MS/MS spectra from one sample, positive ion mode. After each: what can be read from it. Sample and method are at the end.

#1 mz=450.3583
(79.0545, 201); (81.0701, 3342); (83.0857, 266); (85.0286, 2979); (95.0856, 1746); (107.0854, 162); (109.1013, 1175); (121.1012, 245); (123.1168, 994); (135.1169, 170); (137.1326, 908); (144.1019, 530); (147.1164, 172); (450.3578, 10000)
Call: Lipid: CAR 20:3 (C27H47NO4, [M+H]+). The chain is known only by its carbons and double bonds. It comes off at 5.1 min.
Peaks:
450.3578 C27H48NO4+ precursor
147.1164 C11H15+
144.1019 C7H14NO2+
137.1326 C10H17+
135.1169 C10H15+
123.1168 C9H15+
121.1012 C9H13+
109.1013 C8H13+
107.0854 C8H11+
95.0856 C7H11+
85.0286 C4H5O2+
83.0857 C6H11+
81.0701 C6H9+
79.0545 C6H7+

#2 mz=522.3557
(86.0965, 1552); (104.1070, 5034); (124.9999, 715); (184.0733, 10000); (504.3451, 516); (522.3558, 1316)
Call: LPC 18:1, C26H52NO7P, [M+H]+; lysophosphatidylcholine by its class-specific fragments. It comes off at 5.0 min.
Peaks:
522.3558 C26H53NO7P+ precursor
504.3451 C26H51NO6P+ (loss of H2O)
124.9999 C2H6O4P+
104.1070 C5H14NO+
86.0965 C5H12N+

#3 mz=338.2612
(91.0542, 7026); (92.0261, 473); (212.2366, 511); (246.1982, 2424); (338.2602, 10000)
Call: The ion is C21H37ClN+. Class: Benzene and substituted derivatives. It comes off at 4.9 min.
Peaks:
338.2602 C21H37ClN+ precursor
246.1982 C14H29ClN+ (loss of C7H8)
212.2366 C14H30N+ (loss of C7H7Cl)
92.0261 C3H7ClN+
91.0542 C7H7+

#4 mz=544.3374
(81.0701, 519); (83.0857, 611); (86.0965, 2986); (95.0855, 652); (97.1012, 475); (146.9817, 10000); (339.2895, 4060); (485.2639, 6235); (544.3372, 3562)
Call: C26H52NNaO7P+; most likely C26H52NO7P as [M+Na]+. No structure assigned. Class: Glycerophospholipids. It comes off at 4.9 min.
Peaks:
544.3372 C26H52NNaO7P+ precursor
485.2639 C23H43NaO7P+ (loss of C3H9N)
339.2895 C21H39O3+
146.9817 C2H5NaO4P+
97.1012 C7H13+
95.0855 C7H11+
86.0965 C5H12N+
83.0857 C6H11+
81.0701 C6H9+

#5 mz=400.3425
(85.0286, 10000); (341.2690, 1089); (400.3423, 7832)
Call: Lipid: CAR 16:0 (C23H45NO4, [M+H]+). It comes off at 5.1 min.
Peaks:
400.3423 C23H46NO4+ precursor
341.2690 C20H37O4+ (loss of C3H9N)
85.0286 C4H5O2+

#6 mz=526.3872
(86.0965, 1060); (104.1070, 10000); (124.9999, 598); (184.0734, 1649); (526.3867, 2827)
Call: The ion is C26H57NO7P+. Class: Glycerophospholipids. It comes off at 5.1 min.
Peaks:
526.3867 C26H57NO7P+ precursor
124.9999 C2H6O4P+
104.1070 C5H14NO+
86.0965 C5H12N+

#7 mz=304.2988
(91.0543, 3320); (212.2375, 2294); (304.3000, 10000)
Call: [M]+ of C21H38N: Benzododecinium, CCCCCCCCCCCC[N+](C)(C)Cc1ccccc1, or an isomer much like it. Class: Benzene and substituted derivatives. It comes off at 5.1 min.
Peaks:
304.3000 C21H38N+ precursor
212.2375 C14H30N+ (loss of C7H8)
91.0543 C7H7+
Ranked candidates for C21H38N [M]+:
97% Benzododecinium, CCCCCCCCCCCC[N+](C)(C)Cc1ccccc1
3% other

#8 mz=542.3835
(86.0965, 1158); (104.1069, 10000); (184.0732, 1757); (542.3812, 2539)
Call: The ion is C26H57NO8P+. Class: Glycerophospholipids. It comes off at 4.8 min.
Peaks:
542.3812 C26H57NO8P+ precursor
104.1069 C5H14NO+
86.0965 C5H12N+

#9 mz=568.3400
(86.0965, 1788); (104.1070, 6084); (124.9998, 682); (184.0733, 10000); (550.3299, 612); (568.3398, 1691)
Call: Lipid: LPC 22:6 (C30H50NO7P, [M+H]+). It comes off at 4.8 min.
Peaks:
568.3398 C30H51NO7P+ precursor
550.3299 C30H49NO6P+ (loss of H2O)
124.9998 C2H6O4P+
104.1070 C5H14NO+
86.0965 C5H12N+

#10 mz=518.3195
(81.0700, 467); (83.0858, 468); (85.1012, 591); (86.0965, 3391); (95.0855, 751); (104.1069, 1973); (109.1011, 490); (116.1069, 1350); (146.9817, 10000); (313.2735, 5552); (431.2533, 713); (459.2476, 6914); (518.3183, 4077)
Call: [M+Na]+ of C24H50NO7P. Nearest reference: LPC 16:0; the fit is partial. Class: lysophosphatidylcholine. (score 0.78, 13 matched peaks). It comes off at 4.8 min.
Peaks:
518.3183 C24H50NNaO7P+ precursor
459.2476 C21H41NaO7P+ (loss of C3H9N)
313.2735 C19H37O3+
146.9817 C2H5NaO4P+
109.1011 C8H13+
104.1069 C5H14NO+
95.0855 C7H11+
86.0965 C5H12N+
85.1012 C6H13+
83.0858 C6H11+
81.0700 C6H9+

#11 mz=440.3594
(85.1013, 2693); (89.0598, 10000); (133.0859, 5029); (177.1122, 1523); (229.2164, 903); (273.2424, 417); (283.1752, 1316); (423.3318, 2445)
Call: C22H50NO7+; most likely C22H46O7 as [M+NH4]+. No structure assigned. Class: Organooxygen compounds. It comes off at 5.0 min.
Peaks:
423.3318 C22H47O7+ (loss of NH3)
283.1752 C12H27O7+ (loss of C10H23N)
229.2164 C14H29O2+
177.1122 C8H17O4+
133.0859 C6H13O3+
89.0598 C4H9O2+
85.1013 C6H13+
Ranked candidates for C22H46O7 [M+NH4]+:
45% CCCCCCCCCCOCCOCCOCCOCCOCCOCCO
6% CC(C)CCCCCCCOCCOCCOCCOCCOCCOCCO
49% other

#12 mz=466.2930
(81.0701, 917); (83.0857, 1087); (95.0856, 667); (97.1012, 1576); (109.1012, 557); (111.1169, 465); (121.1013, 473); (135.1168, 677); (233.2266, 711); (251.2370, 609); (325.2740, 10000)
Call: Level 3: LPE 17:1 | C22H44NO7P | [M+H]+. The chain is known only by its carbons and double bonds. It comes off at 4.7 min.
Peaks:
325.2740 C20H37O3+ (loss of C2H8NO4P)
251.2370 C17H31O+
233.2266 C17H29+
135.1168 C10H15+
121.1013 C9H13+
111.1169 C8H15+
109.1012 C8H13+
97.1012 C7H13+
95.0856 C7H11+
83.0857 C6H11+
81.0701 C6H9+

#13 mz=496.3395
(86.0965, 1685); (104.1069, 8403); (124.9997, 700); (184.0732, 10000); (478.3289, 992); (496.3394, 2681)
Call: [M+H]+ of LPC 16:0, C24H50NO7P (rule-based lipid annotation). The spectrum gives chain length, not branching or attachment site. It comes off at 4.9 min.
Peaks:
496.3394 C24H51NO7P+ precursor
478.3289 C24H49NO6P+ (loss of H2O)
124.9997 C2H6O4P+
104.1069 C5H14NO+
86.0965 C5H12N+

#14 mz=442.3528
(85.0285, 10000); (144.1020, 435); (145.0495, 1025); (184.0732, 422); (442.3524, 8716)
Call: Fragments are those of a acylcarnitine. Mass fits CAR 18:1;O, C25H47NO5, as [M+H]+. The places of the oxygens and of any double bond are not determined. It comes off at 4.8 min.
Peaks:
442.3524 C25H48NO5+ precursor
145.0495 C6H9O4+
144.1020 C7H14NO2+
85.0285 C4H5O2+

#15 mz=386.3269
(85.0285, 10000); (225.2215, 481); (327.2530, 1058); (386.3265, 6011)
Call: [M+H]+ of CAR 15:0, C22H43NO4 (rule-based lipid annotation). The spectrum gives chain length, not branching or attachment site. It comes off at 4.9 min.
Peaks:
386.3265 C22H44NO4+ precursor
327.2530 C19H35O4+ (loss of C3H9N)
225.2215 C15H29O+ (loss of C7H15NO3)
85.0285 C4H5O2+

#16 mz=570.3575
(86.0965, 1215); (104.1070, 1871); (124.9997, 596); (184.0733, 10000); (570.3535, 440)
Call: Fragments are those of a lysophosphatidylcholine. Mass fits LPC 22:5, C30H52NO7P, as [M+H]+. The chain is known only by its carbons and double bonds. It comes off at 4.8 min.
Peaks:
570.3535 C30H53NO7P+ precursor
124.9997 C2H6O4P+
104.1070 C5H14NO+
86.0965 C5H12N+

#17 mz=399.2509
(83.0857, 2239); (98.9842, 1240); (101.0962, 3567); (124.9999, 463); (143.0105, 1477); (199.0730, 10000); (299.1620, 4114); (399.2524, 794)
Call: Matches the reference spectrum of Tri(butoxyethyl)phosphate. Formula C18H39O7P, ion [M+H]+, structure CCCCOCCOP(=O)(OCCOCCCC)OCCOCCCC. Isomers are not excluded. Class: Organic acids and derivatives / Organic phosphoric acids and derivatives. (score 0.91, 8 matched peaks). It comes off at 5.2 min.
Peaks:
399.2524 C18H40O7P+ precursor
299.1620 C12H28O6P+ (loss of C6H12O)
199.0730 C6H16O5P+
143.0105 C2H8O5P+
124.9999 C2H6O4P+
101.0962 C6H13O+
98.9842 H4O4P+
83.0857 C6H11+

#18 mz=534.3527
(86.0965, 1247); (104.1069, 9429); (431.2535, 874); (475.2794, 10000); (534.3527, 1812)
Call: C25H54NNaO7P+; most likely C25H54NO7P as [M+Na]+. No structure assigned. Class: Glycerophospholipids. It comes off at 4.8 min.
Peaks:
534.3527 C25H54NNaO7P+ precursor
475.2794 C22H45NaO7P+ (loss of C3H9N)
431.2535 C20H41NaO6P+ (loss of C5H13NO)
104.1069 C5H14NO+
86.0965 C5H12N+
Ranked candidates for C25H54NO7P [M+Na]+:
30% 1-O-(2-methoxyhexadecyl)-glycerol-3-phosphocholine, CCCCCCCCCCCCCCC(COCC(O)COP(=O)([O-])OCC[N+](C)(C)C)OC
6% CCCCCCCCCCCCCCCC(C)(O)OCC(O)COP(=O)([O-])OCC[N+](C)(C)C
6% CCCCCCCCCCCCCCC(O)COCC(COP(=O)([O-])OCC[N+](C)(C)C)OC
58% other

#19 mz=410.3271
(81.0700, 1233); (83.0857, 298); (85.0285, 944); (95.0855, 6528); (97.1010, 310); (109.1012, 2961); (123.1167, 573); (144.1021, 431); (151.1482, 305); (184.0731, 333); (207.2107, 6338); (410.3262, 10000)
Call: The ion is C24H44NO4+. Class: Fatty Acyls. It comes off at 4.9 min.
Peaks:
410.3262 C24H44NO4+ precursor
207.2107 C15H27+
151.1482 C11H19+
144.1021 C7H14NO2+
123.1167 C9H15+
109.1012 C8H13+
97.1010 C7H13+
95.0855 C7H11+
85.0285 C4H5O2+
83.0857 C6H11+
81.0700 C6H9+

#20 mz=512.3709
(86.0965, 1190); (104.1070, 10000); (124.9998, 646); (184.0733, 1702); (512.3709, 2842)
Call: The ion is C25H55NO7P+. Class: Glycerophospholipids. It comes off at 4.8 min.
Peaks:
512.3709 C25H55NO7P+ precursor
124.9998 C2H6O4P+
104.1070 C5H14NO+
86.0965 C5H12N+

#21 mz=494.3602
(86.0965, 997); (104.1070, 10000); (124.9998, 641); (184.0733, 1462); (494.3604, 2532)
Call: [M+H]+ of LPC O-17:1, C25H52NO6P. It comes off at 5.0 min.
Peaks:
494.3604 C25H53NO6P+ precursor
124.9998 C2H6O4P+
104.1070 C5H14NO+
86.0965 C5H12N+

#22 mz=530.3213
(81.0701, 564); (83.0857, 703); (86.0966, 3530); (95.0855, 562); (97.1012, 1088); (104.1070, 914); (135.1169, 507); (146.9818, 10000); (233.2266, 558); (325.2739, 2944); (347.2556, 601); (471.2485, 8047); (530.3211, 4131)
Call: [M+Na]+ of LPC 17:1, C25H50NO7P. It comes off at 4.7 min.
Peaks:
530.3211 C25H50NNaO7P+ precursor
471.2485 C22H41NaO7P+ (loss of C3H9N)
347.2556 C20H36NaO3+ (loss of C5H14NO4P)
325.2739 C20H37O3+
233.2266 C17H29+
146.9818 C2H5NaO4P+
135.1169 C10H15+
104.1070 C5H14NO+
97.1012 C7H13+
95.0855 C7H11+
86.0966 C5H12N+
83.0857 C6H11+
81.0701 C6H9+

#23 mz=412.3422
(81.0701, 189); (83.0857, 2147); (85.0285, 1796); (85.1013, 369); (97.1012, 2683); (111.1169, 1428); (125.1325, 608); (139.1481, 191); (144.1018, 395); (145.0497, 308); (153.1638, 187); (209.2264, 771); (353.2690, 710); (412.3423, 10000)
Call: Fragments are those of a acylcarnitine. Mass fits CAR 17:1, C24H45NO4, as [M+H]+. It comes off at 5.1 min.
Peaks:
412.3423 C24H46NO4+ precursor
353.2690 C21H37O4+ (loss of C3H9N)
209.2264 C15H29+
153.1638 C11H21+
145.0497 C6H9O4+
144.1018 C7H14NO2+
139.1481 C10H19+
125.1325 C9H17+
111.1169 C8H15+
97.1012 C7H13+
85.1013 C6H13+
85.0285 C4H5O2+
83.0857 C6H11+
81.0701 C6H9+

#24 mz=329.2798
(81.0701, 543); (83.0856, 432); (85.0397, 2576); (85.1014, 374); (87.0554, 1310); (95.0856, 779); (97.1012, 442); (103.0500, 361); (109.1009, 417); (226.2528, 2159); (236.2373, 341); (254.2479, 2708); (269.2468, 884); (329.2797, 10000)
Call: The ion is C18H37N2O3+. It comes off at 4.8 min.
Peaks:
329.2797 C18H37N2O3+ precursor
269.2468 C17H33O2+ (loss of CH4N2O)
254.2479 C16H32NO+ (loss of C2H5NO2)
236.2373 C16H30N+ (loss of C2H7NO3)
226.2528 C15H32N+ (loss of C3H5NO3)
109.1009 C8H13+
103.0500 C3H7N2O2+
97.1012 C7H13+
95.0856 C7H11+
87.0554 C3H7N2O+
85.1014 C6H13+
85.0397 C3H5N2O+
83.0856 C6H11+
81.0701 C6H9+

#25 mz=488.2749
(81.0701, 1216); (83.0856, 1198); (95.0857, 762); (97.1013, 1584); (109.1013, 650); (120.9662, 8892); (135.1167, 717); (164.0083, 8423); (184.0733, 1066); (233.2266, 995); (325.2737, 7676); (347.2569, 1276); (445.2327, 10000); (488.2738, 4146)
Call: The ion is C22H44NNaO7P+. Class: Glycerophospholipids. It comes off at 4.7 min.
Peaks:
488.2738 C22H44NNaO7P+ precursor
445.2327 C20H39NaO7P+ (loss of C2H5N)
347.2569 C20H36NaO3+ (loss of C2H8NO4P)
325.2737 C20H37O3+ (loss of C2H7NNaO4P)
233.2266 C17H29+
164.0083 C2H8NNaO4P+
135.1167 C10H15+
109.1013 C8H13+
97.1013 C7H13+
95.0857 C7H11+
83.0856 C6H11+
81.0701 C6H9+

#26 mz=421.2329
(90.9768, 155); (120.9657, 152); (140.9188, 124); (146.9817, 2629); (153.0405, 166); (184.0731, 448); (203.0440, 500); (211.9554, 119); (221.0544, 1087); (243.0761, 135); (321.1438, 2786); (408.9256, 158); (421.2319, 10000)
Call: C18H39NaO7P+; most likely C18H39O7P as [M+Na]+. No structure assigned. Class: Organic phosphoric acids and derivatives. It comes off at 5.2 min.
Peaks:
421.2319 C18H39NaO7P+ precursor
321.1438 C12H27NaO6P+ (loss of C6H12O)
221.0544 C6H15NaO5P+
203.0440 C6H13NaO4P+
146.9817 C2H5NaO4P+
Ranked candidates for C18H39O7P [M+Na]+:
17% Tri(butoxyethyl)phosphate, CCCCOCCOP(=O)(OCCOCCCC)OCCOCCCC
83% other

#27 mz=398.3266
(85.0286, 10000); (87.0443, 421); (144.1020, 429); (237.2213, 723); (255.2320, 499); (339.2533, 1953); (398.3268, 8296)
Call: Lipid: CAR 16:1 (C23H43NO4, [M+H]+). The chain is known only by its carbons and double bonds. It comes off at 4.9 min.
Peaks:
398.3268 C23H44NO4+ precursor
339.2533 C20H35O4+ (loss of C3H9N)
255.2320 C16H31O2+ (loss of C7H13NO2)
237.2213 C16H29O+ (loss of C7H15NO3)
144.1020 C7H14NO2+
87.0443 C4H7O2+
85.0286 C4H5O2+

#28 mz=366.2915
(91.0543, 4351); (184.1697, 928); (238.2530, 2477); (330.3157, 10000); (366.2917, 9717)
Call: C23H41ClN+; most likely C23H40ClN as [M+H]+. No structure assigned. Class: Benzene and substituted derivatives. It comes off at 5.1 min.
Peaks:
366.2917 C23H41ClN+ precursor
330.3157 C23H40N+ (loss of HCl)
238.2530 C16H32N+ (loss of C7H9Cl)
91.0543 C7H7+

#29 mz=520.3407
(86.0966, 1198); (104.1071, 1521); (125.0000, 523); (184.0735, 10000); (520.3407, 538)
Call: lysophosphatidylcholine; LPC 18:2; C26H50NO7P; [M+H]+. The chain is known only by its carbons and double bonds. It comes off at 4.7 min.
Peaks:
520.3407 C26H51NO7P+ precursor
125.0000 C2H6O4P+
104.1071 C5H14NO+
86.0966 C5H12N+

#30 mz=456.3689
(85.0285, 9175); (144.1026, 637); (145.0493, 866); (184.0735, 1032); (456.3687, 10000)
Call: Level 3: CAR 19:1;O | C26H49NO5 | [M+H]+. The places of the oxygens and of any double bond are not determined. It comes off at 5.1 min.
Peaks:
456.3687 C26H50NO5+ precursor
145.0493 C6H9O4+
144.1026 C7H14NO2+
85.0285 C4H5O2+

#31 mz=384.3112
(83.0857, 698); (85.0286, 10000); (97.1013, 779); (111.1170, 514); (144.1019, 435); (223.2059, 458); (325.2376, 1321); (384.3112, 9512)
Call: Fragments are those of a acylcarnitine. Mass fits CAR 15:1, C22H41NO4, as [M+H]+. Double-bond position and branching are not determined. It comes off at 4.7 min.
Peaks:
384.3112 C22H42NO4+ precursor
325.2376 C19H33O4+ (loss of C3H9N)
223.2059 C15H27O+ (loss of C7H15NO3)
144.1019 C7H14NO2+
111.1170 C8H15+
97.1013 C7H13+
85.0286 C4H5O2+
83.0857 C6H11+

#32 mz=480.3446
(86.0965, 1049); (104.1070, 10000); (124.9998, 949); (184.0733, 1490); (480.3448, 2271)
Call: The ion is C24H51NO6P+. Class: Glycerophospholipids. It comes off at 4.8 min.
Peaks:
480.3448 C24H51NO6P+ precursor
124.9998 C2H6O4P+
104.1070 C5H14NO+
86.0965 C5H12N+

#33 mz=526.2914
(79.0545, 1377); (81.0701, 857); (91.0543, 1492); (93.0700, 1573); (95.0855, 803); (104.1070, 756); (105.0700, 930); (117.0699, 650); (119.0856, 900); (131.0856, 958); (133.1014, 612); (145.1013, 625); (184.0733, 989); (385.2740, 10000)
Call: The ion is C27H45NO7P+. Class: Glycerophospholipids. It comes off at 4.7 min.
Peaks:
385.2740 C25H37O3+ (loss of C2H8NO4P)
145.1013 C11H13+
133.1014 C10H13+
131.0856 C10H11+
119.0856 C9H11+
117.0699 C9H9+
105.0700 C8H9+
104.1070 C5H14NO+
95.0855 C7H11+
93.0700 C7H9+
91.0543 C7H7+
81.0701 C6H9+
79.0545 C6H7+

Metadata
Organism or sample type: Tunicata
Acquired on: Q Exactive
Preparation in this study: Frozen tunicate tissue extracted with dichloromethane-methanol (2:1); reverse phase C18 LC, ESI positive, Q Exactive.
This injection: method: C18 reverse phase, ESI positive, Q Exactive; strain: Didemnum sp - Yellow; material: tunicate tissue; extract: dichloromethane-methanol (2:1)
Title: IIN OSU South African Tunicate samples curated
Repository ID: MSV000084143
